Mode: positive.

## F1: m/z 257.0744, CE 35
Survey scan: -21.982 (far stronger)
58.0654;16.1 (C3H8N+ (C5H6NNaO6 lost))
69.0702;24.5 (C5H9+ (C3H5N2NaO6 lost))
78.8930;15.8
81.0704;23.5 (C6H9+ (C2H5N2NaO6 lost))
95.0860;23.2 (C7H11+ (CH3N2NaO6 lost))
109.1016;24.4
111.0816;16.1
131.8330;16.6
239.0648;59.9 (C8H12N2NaO5+ (H2O lost))
257.0754;100.0 (precursor)
Result: Composition C8H14N2NaO6+; not identified further. This ion alone may not settle the call. (p = 0.91). Retention time: 712 s.

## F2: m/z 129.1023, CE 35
55.0544;25.1 (C4H7+ (C2H6N2O lost))
56.0496;44.9 (C3H6N+ (C3H7NO lost))
59.0493;100.0 (C3H7O+ (C3H6N2 lost))
71.0686;34.9
72.0445;26.2 (C3H6NO+ (C3H7N lost))
83.0605;71.0 (C4H7N2+ (C2H6O lost))
84.0683;85.0
85.0761;63.0 (C4H9N2+ (C2H4O lost))
86.0602;82.4 (C4H8NO+ (C2H5N lost))
97.0761;45.6 (C5H9N2+ (CH4O lost))
98.0839;34.1
99.0919;29.9 (C5H11N2+ (CH2O lost))
101.0792;45.4
129.1023;76.0 (precursor)
Result: Composition C6H13N2O+; not identified further. (p = 0.99). Retention time: 710 s.
Chance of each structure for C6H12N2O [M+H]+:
1-(methoxymethyl)-3-methyl-2H-imidazole, COCN1C=CN(C)C1 (0.13)
3-oxa-1,5-diazabicyclo[3.2.2]nonane, C1CN2CCN1COC2 (0.06)
none of these (0.81)

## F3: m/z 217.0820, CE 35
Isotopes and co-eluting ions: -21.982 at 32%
55.0544;5.3 (C4H7+ (C4H6N2O5 lost))
56.0496;36.6 (C3H6N+ (C5H7NO5 lost))
58.0653;6.9 (C3H8N+ (C5H5NO5 lost))
84.9600;5.5
86.0602;28.7 (C4H8NO+ (C4H5NO4 lost))
88.9527;4.4
97.1015;5.8 (C7H13+ (CN2O5 lost))
102.0550;59.0 (C4H8NO2+ (C4H5NO3 lost))
129.0659;100.0 (C5H9N2O2+ (C3H4O3 lost))
130.0498;16.9 (C5H8NO3+ (C3H5NO2 lost))
132.0655;19.6 (C5H10NO3+ (C3H3NO2 lost))
143.0815;19.9 (C6H11N2O2+ (C2H2O3 lost))
189.0872;20.7 (C7H13N2O4+ (CO lost))
217.0821;39.0 (precursor)
Result: Composition C8H13N2O5+; not identified further. Class: Carboxylic acids and derivatives. (p = 0.99). Retention time: 683 s.
Chance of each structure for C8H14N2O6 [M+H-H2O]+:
Ethylenediaminetriacetic acid, O=C(O)CNCCN(CC(=O)O)CC(=O)O (0.30)
none of these (0.70)

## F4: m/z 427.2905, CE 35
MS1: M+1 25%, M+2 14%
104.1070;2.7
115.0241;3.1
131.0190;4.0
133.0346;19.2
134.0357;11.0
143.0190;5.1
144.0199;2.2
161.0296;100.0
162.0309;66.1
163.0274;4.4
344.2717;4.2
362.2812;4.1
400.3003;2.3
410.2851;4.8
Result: Unassigned. Retention time: 684 s.

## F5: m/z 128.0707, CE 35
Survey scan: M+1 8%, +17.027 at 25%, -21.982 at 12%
55.0543;35.1 (C4H7+ (C2H3NO2 lost))
56.0496;89.3 (C3H6N+ (C3H4O2 lost))
57.0700;56.2 (C4H9+ (C2HNO2 lost))
67.0544;6.9 (C5H7+ (CH3NO2 lost))
70.0652;26.1 (C4H8N+ (C2H2O2 lost))
72.0808;11.7 (C4H10N+ (C2O2 lost))
73.0286;7.0 (C3H5O2+ (C3H5N lost))
74.0601;10.5 (C3H8NO+ (C3H2O lost))
74.0965;30.5
82.0653;7.7 (C5H8N+ (CH2O2 lost))
84.0444;12.7 (C4H6NO+ (C2H4O lost))
84.0809;100.0 (C5H10N+ (CO2 lost))
102.0551;7.0 (C4H8NO2+ (C2H2 lost))
102.0914;19.0
Result: Composition C6H10NO2+; not identified further. (p = 1.00). Retention time: 696 s.

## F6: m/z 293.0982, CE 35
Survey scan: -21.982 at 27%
60.0445;4.3 (C2H6NO+)
74.0602;12.5 (C3H8NO+)
86.0602;21.6 (C4H8NO+)
86.0965;6.3
88.0394;7.8 (C3H6NO2+)
102.0550;7.1 (C4H8NO2+ (C6H9NO6 lost))
104.1071;4.3
114.0550;17.1 (C5H8NO2+ (C5H9NO6 lost))
123.0806;3.3
132.0656;95.6 (C5H10NO3+ (C5H7NO5 lost))
143.0469;3.7
160.0605;100.0 (C6H10NO4+ from *CCN(CC(=O)O)CC(=O)O)
184.0732;4.4
293.0996;8.3 (precursor)
Result: [M+H]+, C10H16N2O8, O=C(O)CN(CCN(CC(=O)O)CC(=O)O)CC(=O)O, EDTA [level 2]. Belongs to Organic acids and derivatives > Carboxylic acids and derivatives. Retention time: 684 s.

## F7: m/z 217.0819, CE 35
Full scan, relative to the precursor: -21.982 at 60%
55.0544;8.1 (C4H7+ (C4H6N2O5 lost))
56.0496;38.4 (C3H6N+ (C5H7NO5 lost))
58.0652;9.5 (C3H8N+ (C5H5NO5 lost))
72.0443;5.4 (C3H6NO+ (C5H7NO4 lost))
84.9598;7.3
86.0601;39.8 (C4H8NO+ (C4H5NO4 lost))
97.1013;5.4 (C7H13+ (CN2O5 lost))
102.0550;56.4 (C4H8NO2+ (C4H5NO3 lost))
129.0658;100.0 (C5H9N2O2+ (C3H4O3 lost))
130.0499;17.1 (C5H8NO3+ (C3H5NO2 lost))
132.0655;20.6 (C5H10NO3+ (C3H3NO2 lost))
143.0813;16.1 (C6H11N2O2+ (C2H2O3 lost))
189.0869;24.9 (C7H13N2O4+ (CO lost))
217.0819;27.1 (precursor)
Result: Composition C8H13N2O5+; not identified further. Class: Carboxylic acids and derivatives. (p = 0.99). Retention time: 688 s.
Chance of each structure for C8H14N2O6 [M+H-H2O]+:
Ethylenediaminetriacetic acid, O=C(O)CNCCN(CC(=O)O)CC(=O)O (0.30)
none of these (0.70)

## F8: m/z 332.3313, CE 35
60.0811;96.9 (C3H10N+)
86.0968;7.2 (C5H12N+)
91.0546;100.0 (C7H7+)
112.0999;35.1
119.0859;13.4 (C9H11+)
158.0141;6.8
176.0249;8.7
186.0455;18.9
212.0253;9.7
230.0356;7.8
240.2693;28.9 (C16H34N+ (C7H8 lost))
244.9972;8.7
275.0077;5.7
332.3322;88.4 (precursor)
Result: Ion C23H42N+, likely [M]+ of C23H42N; structure open. (p = 0.99). Retention time: 715 s.
Chance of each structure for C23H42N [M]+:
Benzyl-dimethyl-tetradecylammonium, CCCCCCCCCCCCCC[N+](C)(C)Cc1ccccc1 (0.16)
CCCCCCCCCCCCC(Cc1ccccc1)[N+](C)(C)C (in silico) (0.07)
C[N+](C)(C)CCCCCCCCCCCCCCc1ccccc1 (in silico) (0.04)
none of these (0.73)

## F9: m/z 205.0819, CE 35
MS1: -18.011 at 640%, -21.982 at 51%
56.0496;36.5 (C3H6N+ (C4H7NO5 lost))
56.9649;2.1
57.0700;12.2 (C4H9+ (C3H4N2O5 lost))
65.0387;5.5 (C5H5+ (C2H8N2O5 lost))
72.0809;5.7 (C4H10N+ (C3H3NO5 lost))
73.0285;4.9 (C3H5O2+ (C4H8N2O3 lost))
84.9598;3.2
102.0549;15.5 (C4H8NO2+ (C3H5NO3 lost))
112.9563;2.6
121.0284;5.5
121.0397;2.6
130.0498;100.0 (C5H8NO3+ (C2H5NO2 lost))
149.0232;27.8
205.0825;2.6 (precursor)
Result: Ion C7H13N2O5+, likely [M+H]+ of C7H12N2O5; structure open. Class: Carboxylic acids and derivatives. (p = 0.92). Retention time: 690 s.
Chance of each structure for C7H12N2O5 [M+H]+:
O=CN(CCNCC(=O)O)CC(=O)O (in silico) (0.18)
glycyl-glutamate, NCC(=O)NC(CCC(=O)O)C(=O)O (0.04)
none of these (0.78)

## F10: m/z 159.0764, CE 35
56.0496;100.0 (C3H6N+ (C3H5NO3 lost))
58.0653;7.5 (C3H8N+ (C3H3NO3 lost))
71.0605;8.2 (C3H7N2+ (C3H4O3 lost))
72.0445;17.2 (C3H6NO+ (C3H5NO2 lost))
75.0442;30.4 (C3H7O2+ (C3H4N2O lost))
83.0605;27.4 (C4H7N2+ (C2H4O3 lost))
85.0761;45.7 (C4H9N2+ (C2H2O3 lost))
99.0918;10.0
102.0550;50.3 (C4H8NO2+ (C2H3NO lost))
115.0866;52.9 (C5H11N2O+ (CO2 lost))
129.0659;9.8 (C5H9N2O2+ (CH2O lost))
130.0499;60.1 (C5H8NO3+ (CH3N lost))
131.0815;18.2 (C5H11N2O2+ (CO lost))
159.0763;11.9 (precursor)
Result: Composition C6H11N2O3+; not identified further. (p = 0.99). Retention time: 712 s.

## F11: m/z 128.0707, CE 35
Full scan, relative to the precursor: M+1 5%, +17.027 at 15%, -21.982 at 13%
55.0543;34.3 (C4H7+ (C2H3NO2 lost))
56.0496;72.5 (C3H6N+ (C3H4O2 lost))
57.0700;53.3 (C4H9+ (C2HNO2 lost))
67.0544;7.4 (C5H7+ (CH3NO2 lost))
70.0652;24.3 (C4H8N+ (C2H2O2 lost))
72.0809;16.1 (C4H10N+ (C2O2 lost))
73.0284;8.0 (C3H5O2+ (C3H5N lost))
74.0601;9.8 (C3H8NO+ (C3H2O lost))
74.0965;29.4
84.0444;10.6 (C4H6NO+ (C2H4O lost))
84.0808;100.0 (C5H10N+ (CO2 lost))
102.0550;8.7 (C4H8NO2+ (C2H2 lost))
102.0913;16.1
116.9717;6.3
Result: Composition C6H10NO2+; not identified further. (p = 1.00). Retention time: 702 s.

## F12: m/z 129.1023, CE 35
56.0496;66.2 (C3H6N+ (C3H7NO lost))
59.0492;78.9 (C3H7O+ (C3H6N2 lost))
70.0652;35.3 (C4H8N+ (C2H5NO lost))
71.0686;33.7
72.0444;35.3 (C3H6NO+ (C3H7N lost))
73.0761;21.8 (C3H9N2+ (C3H4O lost))
83.0605;79.9 (C4H7N2+ (C2H6O lost))
84.0683;100.0
85.0761;50.0 (C4H9N2+ (C2H4O lost))
86.0601;65.8 (C4H8NO+ (C2H5N lost))
97.0761;39.7 (C5H9N2+ (CH4O lost))
98.0838;30.7
101.0791;55.9
129.1022;77.3 (precursor)
Result: Composition C6H13N2O+; not identified further. (p = 0.99). Retention time: 701 s.
Chance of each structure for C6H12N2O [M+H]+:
1-(methoxymethyl)-3-methyl-2H-imidazole, COCN1C=CN(C)C1 (0.13)
3-oxa-1,5-diazabicyclo[3.2.2]nonane, C1CN2CCN1COC2 (0.06)
none of these (0.81)

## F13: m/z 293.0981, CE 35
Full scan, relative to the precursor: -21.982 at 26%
60.0445;5.3 (C2H6NO+)
74.0601;13.5 (C3H8NO+)
86.0601;21.2 (C4H8NO+)
86.0965;7.2
88.0394;10.6 (C3H6NO2+)
102.0550;6.2 (C4H8NO2+ (C6H9NO6 lost))
104.1071;9.5
114.0550;15.4 (C5H8NO2+ (C5H9NO6 lost))
132.0656;95.6 (C5H10NO3+ (C5H7NO5 lost))
143.0468;4.6
160.0605;100.0 (C6H10NO4+ from *CCN(CC(=O)O)CC(=O)O)
184.0735;6.2
240.0995;4.0
293.0988;7.0 (precursor)
Result: [M+H]+, C10H16N2O8, O=C(O)CN(CCN(CC(=O)O)CC(=O)O)CC(=O)O, EDTA [level 2]. Class: Organic acids and derivatives / Carboxylic acids and derivatives. Retention time: 681 s.

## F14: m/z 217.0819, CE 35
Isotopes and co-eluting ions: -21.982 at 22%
56.0497;34.1 (C3H6N+ (C5H7NO5 lost))
56.9650;6.0
84.9601;6.3
86.0604;36.6 (C4H8NO+ (C4H5NO4 lost))
102.0553;54.2 (C4H8NO2+ (C4H5NO3 lost))
123.0808;7.1
125.0962;7.7
129.0663;100.0 (C5H9N2O2+ (C3H4O3 lost))
130.0502;21.2 (C5H8NO3+ (C3H5NO2 lost))
132.0659;20.5 (C5H10NO3+ (C3H3NO2 lost))
140.9328;5.5
143.0818;13.3 (C6H11N2O2+ (C2H2O3 lost))
189.0874;22.4 (C7H13N2O4+ (CO lost))
217.0827;42.5 (precursor)
Result: Composition C8H13N2O5+; not identified further. Class: Carboxylic acids and derivatives. (p = 0.99). Retention time: 692 s.
Chance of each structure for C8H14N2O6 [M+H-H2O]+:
Ethylenediaminetriacetic acid, O=C(O)CNCCN(CC(=O)O)CC(=O)O (0.30)
none of these (0.70)

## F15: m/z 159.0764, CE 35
56.0496;100.0 (C3H6N+ (C3H5NO3 lost))
58.0651;8.2 (C3H8N+ (C3H3NO3 lost))
71.0604;6.8 (C3H7N2+ (C3H4O3 lost))
72.0444;15.3 (C3H6NO+ (C3H5NO2 lost))
75.0441;13.3 (C3H7O2+ (C3H4N2O lost))
83.0604;24.5 (C4H7N2+ (C2H4O3 lost))
85.0761;29.6 (C4H9N2+ (C2H2O3 lost))
102.0549;41.7 (C4H8NO2+ (C2H3NO lost))
115.0866;25.8 (C5H11N2O+ (CO2 lost))
129.0658;10.6 (C5H9N2O2+ (CH2O lost))
129.1025;6.6
130.0498;58.4 (C5H8NO3+ (CH3N lost))
131.0815;18.9 (C5H11N2O2+ (CO lost))
159.0762;7.9 (precursor)
Result: Composition C6H11N2O3+; not identified further. (p = 0.99). Retention time: 692 s.

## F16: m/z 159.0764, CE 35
56.0496;100.0 (C3H6N+ (C3H5NO3 lost))
58.0653;8.4 (C3H8N+ (C3H3NO3 lost))
71.0606;7.7 (C3H7N2+ (C3H4O3 lost))
72.0444;19.2 (C3H6NO+ (C3H5NO2 lost))
75.0441;17.9 (C3H7O2+ (C3H4N2O lost))
83.0604;21.6 (C4H7N2+ (C2H4O3 lost))
85.0761;36.3 (C4H9N2+ (C2H2O3 lost))
99.0918;7.4
102.0550;44.3 (C4H8NO2+ (C2H3NO lost))
115.0866;32.8 (C5H11N2O+ (CO2 lost))
129.0657;9.0 (C5H9N2O2+ (CH2O lost))
130.0499;63.0 (C5H8NO3+ (CH3N lost))
131.0815;22.3 (C5H11N2O2+ (CO lost))
159.0764;11.3 (precursor)
Result: Composition C6H11N2O3+; not identified further. (p = 0.99). Retention time: 683 s.

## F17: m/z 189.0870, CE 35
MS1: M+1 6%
56.0496;74.9 (C3H6N+ (C4H7NO4 lost))
57.0466;9.0
57.0529;58.2
58.0651;9.1 (C3H8N+ (C4H5NO4 lost))
59.0686;5.1
74.0601;11.4 (C3H8NO+ (C4H5NO3 lost))
75.0635;6.5
84.9598;22.8
85.0523;4.6
86.0601;19.0 (C4H8NO+ (C3H5NO3 lost))
102.0549;100.0 (C4H8NO2+ (C3H5NO2 lost))
103.0583;98.4
115.0581;4.9
144.0652;12.1 (C6H10NO3+ (CH3NO lost))
Result: Composition C7H13N2O4+; not identified further. (p = 0.94). Retention time: 685 s.

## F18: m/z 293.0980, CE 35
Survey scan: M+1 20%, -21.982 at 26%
60.0445;5.1 (C2H6NO+)
74.0601;13.1 (C3H8NO+)
84.9599;2.2
86.0601;21.6 (C4H8NO+)
88.0394;11.3 (C3H6NO2+)
102.0550;7.5 (C4H8NO2+ (C6H9NO6 lost))
114.0549;15.0 (C5H8NO2+ (C5H9NO6 lost))
132.0656;81.7 (C5H10NO3+ (C5H7NO5 lost))
143.0468;2.6
160.0605;100.0 (C6H10NO4+ from *CCN(CC(=O)O)CC(=O)O)
203.0122;1.9
235.0933;2.3
247.0916;2.3
293.0992;7.0 (precursor)
Result: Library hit: EDTA; C10H16N2O8; [M+H]+; O=C(O)CN(CCN(CC(=O)O)CC(=O)O)CC(=O)O. Class: Carboxylic acids and derivatives. Retention time: 688 s.

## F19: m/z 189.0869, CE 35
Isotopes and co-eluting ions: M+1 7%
56.0496;100.0 (C3H6N+ (C4H7NO4 lost))
56.9651;13.4
57.0320;7.9
58.0652;56.3 (C3H8N+ (C4H5NO4 lost))
70.0653;14.7 (C4H8N+ (C3H5NO4 lost))
80.9236;9.0
84.9598;11.4
102.0550;88.9 (C4H8NO2+ (C3H5NO2 lost))
103.0583;11.8
104.0592;30.1
116.0706;97.3 (C5H10NO2+ (C2H3NO2 lost))
130.0499;20.2 (C5H8NO3+ (C2H5NO lost))
131.0190;11.4
131.0818;10.1 (C5H11N2O2+ (C2H2O2 lost))
Result: Composition C7H13N2O4+; not identified further. (p = 0.99). Retention time: 716 s.

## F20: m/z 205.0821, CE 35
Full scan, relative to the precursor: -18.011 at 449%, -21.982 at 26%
56.0497;40.3 (C3H6N+ (C4H7NO5 lost))
57.0701;11.0 (C4H9+ (C3H4N2O5 lost))
65.0388;4.0 (C5H5+ (C2H8N2O5 lost))
72.0447;2.4
72.0811;5.5 (C4H10N+ (C3H3NO5 lost))
73.0287;6.4 (C3H5O2+ (C4H8N2O3 lost))
84.9601;4.7
102.0553;17.1 (C4H8NO2+ (C3H5NO3 lost))
110.9411;2.3
121.0287;7.7
121.0399;2.8
130.0502;100.0 (C5H8NO3+ (C2H5NO2 lost))
149.0236;34.4
205.0837;2.8 (precursor)
Result: Ion C7H13N2O5+, likely [M+H]+ of C7H12N2O5; structure open. Class: Carboxylic acids and derivatives. (p = 0.92). Retention time: 685 s.
Chance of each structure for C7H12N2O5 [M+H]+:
O=CN(CCNCC(=O)O)CC(=O)O (in silico) (0.18)
glycyl-glutamate, NCC(=O)NC(CCC(=O)O)C(=O)O (0.04)
none of these (0.78)

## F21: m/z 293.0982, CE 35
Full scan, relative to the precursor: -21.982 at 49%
57.0700;6.3
60.0445;5.0 (C2H6NO+)
74.0602;14.9 (C3H8NO+)
86.0602;23.2 (C4H8NO+)
88.0394;10.6 (C3H6NO2+)
95.0857;4.7
102.0551;6.4 (C4H8NO2+ (C6H9NO6 lost))
104.1072;7.3
114.0551;18.1 (C5H8NO2+ (C5H9NO6 lost))
132.0656;88.2 (C5H10NO3+ (C5H7NO5 lost))
160.0606;100.0 (C6H10NO4+ from *CCN(CC(=O)O)CC(=O)O)
184.0736;5.0
240.1001;4.9
293.0990;4.6 (precursor)
Result: Neutral formula C10H16N2O8 ([M+H]+); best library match EDTA, SMILES O=C(O)CN(CCN(CC(=O)O)CC(=O)O)CC(=O)O. Compound class: Carboxylic acids and derivatives. Retention time: 692 s.

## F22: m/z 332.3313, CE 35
60.0808;100.0 (C3H10N+)
91.0542;96.0 (C7H7+)
112.0995;37.5
119.0854;15.6 (C9H11+)
158.0139;11.9
176.0244;9.6
184.0732;5.6
186.0446;22.6
212.0240;12.2
230.0347;8.2
240.2682;38.4 (C16H34N+ (C7H8 lost))
244.9957;10.6
275.0071;5.7
332.3311;88.5 (precursor)
Result: Ion C23H42N+, likely [M]+ of C23H42N; structure open. (p = 0.99). Retention time: 718 s.
Chance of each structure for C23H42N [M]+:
Benzyl-dimethyl-tetradecylammonium, CCCCCCCCCCCCCC[N+](C)(C)Cc1ccccc1 (0.16)
CCCCCCCCCCCCC(Cc1ccccc1)[N+](C)(C)C (in silico) (0.07)
C[N+](C)(C)CCCCCCCCCCCCCCc1ccccc1 (in silico) (0.04)
none of these (0.73)

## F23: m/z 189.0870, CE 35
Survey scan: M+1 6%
56.0496;76.3 (C3H6N+ (C4H7NO4 lost))
57.0529;52.1
58.0652;11.2 (C3H8N+ (C4H5NO4 lost))
60.0446;5.1 (C2H6NO+ (C5H7NO3 lost))
74.0601;11.9 (C3H8NO+ (C4H5NO3 lost))
75.0635;6.0
84.9597;18.1
86.0601;17.8 (C4H8NO+ (C3H5NO3 lost))
86.0794;4.6
102.0549;100.0 (C4H8NO2+ (C3H5NO2 lost))
103.0583;94.1
115.0580;4.4
133.0691;4.6
144.0655;9.1 (C6H10NO3+ (CH3NO lost))
Result: Composition C7H13N2O4+; not identified further. (p = 0.94). Retention time: 692 s.

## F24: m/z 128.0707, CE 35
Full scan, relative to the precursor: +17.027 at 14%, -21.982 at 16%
55.0543;36.9 (C4H7+ (C2H3NO2 lost))
56.0495;70.8 (C3H6N+ (C3H4O2 lost))
57.0700;53.4 (C4H9+ (C2HNO2 lost))
59.0493;6.7 (C3H7O+ (C3H3NO lost))
70.0652;26.6 (C4H8N+ (C2H2O2 lost))
72.0808;14.9 (C4H10N+ (C2O2 lost))
73.0286;8.6 (C3H5O2+ (C3H5N lost))
74.0601;10.9 (C3H8NO+ (C3H2O lost))
74.0965;32.6
84.0445;8.1 (C4H6NO+ (C2H4O lost))
84.0808;100.0 (C5H10N+ (CO2 lost))
85.0760;5.8
102.0550;8.4 (C4H8NO2+ (C2H2 lost))
102.0913;16.8
Result: Composition C6H10NO2+; not identified further. (p = 1.00). Retention time: 705 s.

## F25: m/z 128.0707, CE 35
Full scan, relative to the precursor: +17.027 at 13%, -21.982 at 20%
55.0543;39.2 (C4H7+ (C2H3NO2 lost))
56.0496;70.1 (C3H6N+ (C3H4O2 lost))
57.0700;51.5 (C4H9+ (C2HNO2 lost))
70.0652;20.8 (C4H8N+ (C2H2O2 lost))
72.0809;20.2 (C4H10N+ (C2O2 lost))
73.0286;4.8 (C3H5O2+ (C3H5N lost))
74.0601;8.3 (C3H8NO+ (C3H2O lost))
74.0965;29.0
82.0652;8.2 (C5H8N+ (CH2O2 lost))
84.0446;7.9 (C4H6NO+ (C2H4O lost))
84.0809;100.0 (C5H10N+ (CO2 lost))
102.0548;7.7 (C4H8NO2+ (C2H2 lost))
102.0914;18.1
116.9718;5.8
Result: Composition C6H10NO2+; not identified further. (p = 1.00). Retention time: 699 s.

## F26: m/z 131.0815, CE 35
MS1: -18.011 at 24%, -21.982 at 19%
56.0496;100.0 (C3H6N+ (C2H5NO2 lost))
57.0700;17.7 (C4H9+ (CH2N2O2 lost))
57.9348;10.3
58.0653;10.6 (C3H8N+ (C2H3NO2 lost))
72.0683;19.7
84.9597;16.1
85.0761;33.1 (C4H9N2+ (CH2O2 lost))
88.0394;10.7 (C3H6NO2+ (C2H5N lost))
91.0543;81.5
98.9842;26.7
102.0550;79.1 (C4H8NO2+ (CH3N lost))
115.0542;17.5
116.0621;18.0
131.0814;52.3 (precursor)
Result: Ion C5H11N2O2+, likely [M+H]+ of C5H10N2O2; structure open. Class: Carboxylic acids and derivatives. (p = 0.96). Retention time: 709 s.
Chance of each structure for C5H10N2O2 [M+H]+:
2-imidazolidin-1-ylacetic acid, O=C(O)CN1CCNC1 (0.33)
piperazine-2-carboxylic acid, O=C(O)C1CNCCN1 (0.07)
none of these (0.60)

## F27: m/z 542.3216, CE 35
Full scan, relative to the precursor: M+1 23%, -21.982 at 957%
71.0730;1.5
81.0699;3.2
86.0964;19.0 (C5H12N+)
95.0856;2.8
104.1069;100.0 (C5H14NO+)
109.1010;1.8
121.1014;1.3
146.9816;21.7 (C2H5NaO4P+)
184.0730;5.1
337.2734;9.5 (C21H37O3+)
439.2230;2.1
483.2477;62.1 (C23H41NaO7P+ (C3H9N lost))
483.2888;1.4
542.3214;50.2 (precursor)
Result: Ion C26H50NNaO7P+, likely [M+Na]+ of C26H50NO7P; structure open. Class: Glycerophospholipids. (p = 0.99). Retention time: 699 s.

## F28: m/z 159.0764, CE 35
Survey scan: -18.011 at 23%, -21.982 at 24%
56.0495;100.0 (C3H6N+ (C3H5NO3 lost))
71.0604;10.2 (C3H7N2+ (C3H4O3 lost))
72.0444;18.0 (C3H6NO+ (C3H5NO2 lost))
72.0683;7.7
75.0441;15.2 (C3H7O2+ (C3H4N2O lost))
83.0604;19.3 (C4H7N2+ (C2H4O3 lost))
85.0760;43.1 (C4H9N2+ (C2H2O3 lost))
99.0918;9.8
102.0549;46.6 (C4H8NO2+ (C2H3NO lost))
115.0865;38.3 (C5H11N2O+ (CO2 lost))
129.0658;10.0 (C5H9N2O2+ (CH2O lost))
130.0497;65.6 (C5H8NO3+ (CH3N lost))
131.0814;19.4 (C5H11N2O2+ (CO lost))
159.0762;12.8 (precursor)
Result: Composition C6H11N2O3+; not identified further. (p = 0.99). Retention time: 687 s.

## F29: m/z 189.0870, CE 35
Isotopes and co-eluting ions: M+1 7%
56.0496;100.0 (C3H6N+ (C4H7NO4 lost))
56.9649;16.0
58.0652;38.6 (C3H8N+ (C4H5NO4 lost))
70.0653;17.6 (C4H8N+ (C3H5NO4 lost))
74.0602;10.0 (C3H8NO+ (C4H5NO3 lost))
84.9598;17.5
102.0550;64.6 (C4H8NO2+ (C3H5NO2 lost))
103.0583;8.6
104.0593;18.2
116.0706;85.6 (C5H10NO2+ (C2H3NO2 lost))
130.0498;17.2 (C5H8NO3+ (C2H5NO lost))
131.0814;7.9 (C5H11N2O2+ (C2H2O2 lost))
167.0166;6.7
180.0456;7.5
Result: Composition C7H13N2O4+; not identified further. (p = 0.99). Retention time: 701 s.

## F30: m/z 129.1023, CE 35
56.0496;49.3 (C3H6N+ (C3H7NO lost))
59.0492;100.0 (C3H7O+ (C3H6N2 lost))
70.0652;29.3 (C4H8N+ (C2H5NO lost))
71.0686;53.9
72.0445;27.8 (C3H6NO+ (C3H7N lost))
83.0605;61.9 (C4H7N2+ (C2H6O lost))
84.0683;74.3
85.0761;54.2 (C4H9N2+ (C2H4O lost))
86.0601;71.4 (C4H8NO+ (C2H5N lost))
97.0761;44.0 (C5H9N2+ (CH4O lost))
98.0839;33.0
100.0757;24.3 (C5H10NO+ (CH3N lost))
101.0791;46.2
129.1021;60.4 (precursor)
Result: Composition C6H13N2O+; not identified further. (p = 0.99). Retention time: 707 s.
Chance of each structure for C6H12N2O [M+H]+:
1-(methoxymethyl)-3-methyl-2H-imidazole, COCN1C=CN(C)C1 (0.13)
3-oxa-1,5-diazabicyclo[3.2.2]nonane, C1CN2CCN1COC2 (0.06)
none of these (0.81)

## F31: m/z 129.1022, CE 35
56.0496;58.3 (C3H6N+ (C3H7NO lost))
59.0492;89.7 (C3H7O+ (C3H6N2 lost))
70.0651;23.3 (C4H8N+ (C2H5NO lost))
71.0685;38.9
72.0444;37.6 (C3H6NO+ (C3H7N lost))
83.0605;72.6 (C4H7N2+ (C2H6O lost))
84.0683;100.0
85.0761;48.3 (C4H9N2+ (C2H4O lost))
86.0601;91.8 (C4H8NO+ (C2H5N lost))
97.0761;51.1 (C5H9N2+ (CH4O lost))
98.0838;39.4
99.0917;27.9 (C5H11N2+ (CH2O lost))
101.0791;56.1
129.1022;65.6 (precursor)
Result: Composition C6H13N2O+; not identified further. (p = 0.99). Retention time: 704 s.
Chance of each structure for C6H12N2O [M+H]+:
1-(methoxymethyl)-3-methyl-2H-imidazole, COCN1C=CN(C)C1 (0.13)
3-oxa-1,5-diazabicyclo[3.2.2]nonane, C1CN2CCN1COC2 (0.06)
none of these (0.81)

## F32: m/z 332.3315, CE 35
60.0809;92.9 (C3H10N+)
84.9609;5.1
91.0543;100.0 (C7H7+)
112.0995;44.7
119.0855;12.4 (C9H11+)
140.0030;5.3
158.0139;8.3
176.0243;9.6
186.0450;19.4
212.0241;11.7
230.0348;12.3
240.2685;32.9 (C16H34N+ (C7H8 lost))
244.9958;5.4
332.3312;85.5 (precursor)
Result: Ion C23H42N+, likely [M]+ of C23H42N; structure open. (p = 0.99). Retention time: 703 s.
Chance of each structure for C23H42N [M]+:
Benzyl-dimethyl-tetradecylammonium, CCCCCCCCCCCCCC[N+](C)(C)Cc1ccccc1 (0.16)
CCCCCCCCCCCCC(Cc1ccccc1)[N+](C)(C)C (in silico) (0.07)
C[N+](C)(C)CCCCCCCCCCCCCCc1ccccc1 (in silico) (0.04)
none of these (0.73)

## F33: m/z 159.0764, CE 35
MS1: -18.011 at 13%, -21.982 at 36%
56.0496;100.0 (C3H6N+ (C3H5NO3 lost))
71.0605;8.9 (C3H7N2+ (C3H4O3 lost))
72.0444;17.0 (C3H6NO+ (C3H5NO2 lost))
75.0441;26.5 (C3H7O2+ (C3H4N2O lost))
83.0604;33.4 (C4H7N2+ (C2H4O3 lost))
85.0760;41.3 (C4H9N2+ (C2H2O3 lost))
99.0917;11.4
102.0550;42.8 (C4H8NO2+ (C2H3NO lost))
115.0866;48.0 (C5H11N2O+ (CO2 lost))
129.0658;11.6 (C5H9N2O2+ (CH2O lost))
129.1023;8.9
130.0498;56.4 (C5H8NO3+ (CH3N lost))
131.0814;18.9 (C5H11N2O2+ (CO lost))
159.0765;9.1 (precursor)
Result: Composition C6H11N2O3+; not identified further. (p = 0.99). Retention time: 715 s.

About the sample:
MS platform: Thermo Orbitrap ID-X tribrid
Run type: pooled QC
This injection: chromatography: Reversed phase; Thermo Accucore C18 (100 2.1mm, 2.6um); material: Blood (plasma)
Title: Metabolomics of COVID patients
